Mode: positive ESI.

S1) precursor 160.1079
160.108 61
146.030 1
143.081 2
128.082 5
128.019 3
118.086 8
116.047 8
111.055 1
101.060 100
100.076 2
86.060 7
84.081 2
C6H14N3O2+; most likely C6H13N3O2 as [M+H]+. No structure assigned. Class: Carboxylic acids and derivatives. Estimated probability 0.98. RT 0.3 min.
Peaks:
  86.060 C4H8NO+ loss of C2H6N2O
  101.060 C5H9O2+ loss of CH5N3
  118.086 C5H12NO2+ loss of CH2N2
  128.082 C5H10N3O+ loss of CH4O
  160.108 C6H14N3O2+ precursor
Possible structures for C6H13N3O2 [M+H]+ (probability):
  Guanidinobutyric acid methyl ester, COC(=O)CCCNC(=N)N, p=0.36
  something else, p=0.64

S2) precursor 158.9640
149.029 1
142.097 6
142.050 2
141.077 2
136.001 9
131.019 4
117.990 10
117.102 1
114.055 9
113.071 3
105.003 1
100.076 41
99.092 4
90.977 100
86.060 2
Unassigned. RT 0.3 min.

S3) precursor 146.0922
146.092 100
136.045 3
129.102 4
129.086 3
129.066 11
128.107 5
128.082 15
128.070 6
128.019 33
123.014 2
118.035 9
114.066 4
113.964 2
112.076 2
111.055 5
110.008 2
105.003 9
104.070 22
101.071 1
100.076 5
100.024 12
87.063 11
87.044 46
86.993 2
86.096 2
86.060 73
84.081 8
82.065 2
C5H12N3O2+; most likely C5H11N3O2 as [M+H]+. No structure assigned. Estimated probability 0.97. RT 0.4 min.
Peaks:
  86.060 C4H8NO+ loss of CH4N2O
  87.044 C4H7O2+ loss of CH5N3
  104.070 C4H10NO2+ loss of CH2N2
  111.055 C5H7N2O+ loss of H2O + NH3
  114.066 C4H8N3O+ loss of CH4O
  128.082 C5H10N3O+ loss of H2O
  129.066 C5H9N2O2+ loss of NH3
  146.092 C5H12N3O2+ precursor
Possible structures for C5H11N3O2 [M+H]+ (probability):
  4-guanidinobutanoic acid, NC(N)=NCCCC(=O)O, p=0.49
  4-(hydrazinylmethylideneamino)butanoic acid, NN=CNCCCC(=O)O, p=0.08
  something else, p=0.43

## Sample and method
Sample origin: Homo sapiens
Acquired on: Q Exactive
Clinical group: no disease reported
Method: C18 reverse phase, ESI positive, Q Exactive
Material: tooth powder
Extract: methanol-water (1:1)
Dataset: phase2 1000 teeth
